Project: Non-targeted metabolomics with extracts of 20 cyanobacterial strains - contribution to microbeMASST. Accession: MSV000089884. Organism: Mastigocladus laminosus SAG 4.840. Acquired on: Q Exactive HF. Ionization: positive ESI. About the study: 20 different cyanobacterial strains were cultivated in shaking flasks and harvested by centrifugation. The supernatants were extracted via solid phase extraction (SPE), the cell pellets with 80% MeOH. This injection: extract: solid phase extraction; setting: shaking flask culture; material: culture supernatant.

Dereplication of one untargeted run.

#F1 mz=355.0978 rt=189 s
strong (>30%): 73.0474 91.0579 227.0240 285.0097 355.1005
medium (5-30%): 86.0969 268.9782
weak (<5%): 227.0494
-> Unassigned.

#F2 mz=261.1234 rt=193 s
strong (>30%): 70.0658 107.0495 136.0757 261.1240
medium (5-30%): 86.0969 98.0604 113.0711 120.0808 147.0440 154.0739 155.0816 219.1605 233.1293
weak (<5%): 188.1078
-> C14H16N2O3, seen as [M+H]+. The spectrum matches cyclo(tyrosyl-prolyl), O=C1C(Cc2ccc(O)cc2)N=C(O)C2CCCN12 (MSI level 2).
Peak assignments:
  70.0658: C4H8N+ pyrrolinium (proline/pyrrolidine immonium)
  98.0604: C5H8NO+ (loss of C9H9NO2)
  107.0495: C7H7O+ hydroxybenzyl
  113.0711: C5H9N2O+ (loss of C9H8O2)
  136.0757: C8H10NO+ tyrosine immonium
  147.0440: C9H7O2+ (loss of C5H10N2O)
  155.0816: C7H11N2O2+ (loss of C7H6O)
  188.1078: C12H14NO+ (loss of C2H3NO2)
  233.1293: C13H17N2O2+ (loss of CO)
  261.1240: C14H17N2O3+ (precursor)

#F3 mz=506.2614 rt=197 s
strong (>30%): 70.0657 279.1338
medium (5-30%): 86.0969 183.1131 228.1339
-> Ion C24H36N5O7+, likely [M+H]+ of C24H35N5O7; structure open. Confidence 0.99.
Peak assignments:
  70.0657: C4H8N+
  86.0969: C5H12N+
  183.1131: C9H15N2O2+
  228.1339: C10H18N3O3+
  279.1338: C14H19N2O4+

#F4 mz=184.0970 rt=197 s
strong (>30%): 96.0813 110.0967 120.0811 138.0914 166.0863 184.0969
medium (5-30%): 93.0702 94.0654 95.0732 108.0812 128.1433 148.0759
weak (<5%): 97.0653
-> Ion C9H14NO3+, likely [M+H]+ of C9H13NO3; structure open. Confidence 0.97.
Peak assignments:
  93.0702: C7H9+ (loss of C2H5NO3)
  94.0654: C6H8N+ (loss of C3H6O3)
  96.0813: C6H10N+ (loss of C3H4O3)
  97.0653: C6H9O+ (loss of C3H5NO2)
  108.0812: C7H10N+ (loss of C2H4O3)
  110.0967: C7H12N+ (loss of C2H2O3)
  120.0811: C8H10N+ (loss of CH2O2 + H2O)
  138.0914: C8H12NO+ (loss of CH2O2)
  148.0759: C9H10NO+ (loss of 2 H2O)
  166.0863: C9H12NO2+ (loss of H2O)
  184.0969: C9H14NO3+ (precursor)
Structure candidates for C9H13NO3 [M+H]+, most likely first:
  2-(2,5-dimethylpyrrol-1-yl)-3-hydroxypropanoic acid, Cc1ccc(C)n1C(CO)C(=O)O, p=0.44
  3-(2,4-dimethyl-1H-pyrrol-3-yl)-2-hydroxypropanoic acid, Cc1c[nH]c(C)c1CC(O)C(=O)O, p=0.20
  none of these, p=0.36

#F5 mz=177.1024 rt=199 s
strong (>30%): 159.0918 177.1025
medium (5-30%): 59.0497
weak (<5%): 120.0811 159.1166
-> Composition C10H13N2O+; not identified further. Confidence 1.00.
Peak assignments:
  59.0497: C3H7O+ (loss of C7H6N2)
  120.0811: C8H10N+ (loss of C2H3NO)
  159.0918: C10H11N2+ (loss of H2O)
  177.1025: C10H13N2O+ (precursor)

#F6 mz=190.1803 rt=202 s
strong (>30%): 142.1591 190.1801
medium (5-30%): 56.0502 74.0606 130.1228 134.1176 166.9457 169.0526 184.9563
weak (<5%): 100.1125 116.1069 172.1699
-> Ion C10H24NO2+, likely [M+H]+ of C10H23NO2; structure open. Likely class: Organonitrogen compounds. Confidence 0.76.
Peak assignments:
  56.0502: C3H6N+ (loss of C7H18O2)
  74.0606: C3H8NO+ (loss of C7H16O)
  100.1125: C6H14N+ (loss of C4H10O2)
  116.1069: C6H14NO+ (loss of C4H10O)
  130.1228: C7H16NO+ (loss of C3H8O)
  134.1176: C6H16NO2+ (loss of C4H8)
  142.1591: C9H20N+ (loss of CH4O2)
  172.1699: C10H22NO+ (loss of H2O)
  190.1801: C10H24NO2+ (precursor)
Structure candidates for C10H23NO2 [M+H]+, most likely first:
  N-butyl-N-(2-hydroxyethyl)butan-1-amine oxide, CCCC[N+]([O-])(CCO)CCCC (in silico), p=0.08
  2-(dibutylamino)ethane-1,1-diol, CCCCN(CCCC)CC(O)O, p=0.04
  none of these, p=0.88

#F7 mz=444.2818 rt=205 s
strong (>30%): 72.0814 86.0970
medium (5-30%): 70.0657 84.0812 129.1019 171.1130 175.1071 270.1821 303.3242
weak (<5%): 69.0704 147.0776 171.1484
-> Ion C20H38N5O6+, likely [M+H]+ of C20H37N5O6; structure open. Likely class: Polypeptides. Confidence 0.97.
Peak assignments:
  69.0704: C5H9+
  70.0657: C4H8N+
  72.0814: C4H10N+
  84.0812: C5H10N+
  86.0970: C5H12N+
  129.1019: C6H13N2O+
  147.0776: C5H11N2O3+
  171.1130: C8H15N2O2+
  270.1821: C13H24N3O3+ (loss of C7H14N2O3)

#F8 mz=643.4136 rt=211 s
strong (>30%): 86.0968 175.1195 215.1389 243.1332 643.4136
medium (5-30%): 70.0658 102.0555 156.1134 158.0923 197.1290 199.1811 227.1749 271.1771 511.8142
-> Ion C29H55N8O8+, likely [M+H]+ of C29H54N8O8; structure open. Confidence 0.99.
Peak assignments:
  70.0658: C4H8N+
  86.0968: C5H12N+
  102.0555: C4H8NO2+
  156.1134: C7H14N3O+
  158.0923: C6H12N3O2+
  175.1195: C6H15N4O2+
  197.1290: C10H17N2O2+
  199.1811: C11H23N2O+
  215.1389: C10H19N2O3+
  243.1332: C9H17N5O3+•
  271.1771: C12H23N4O3+
  643.4136: C29H55N8O8+ (precursor)
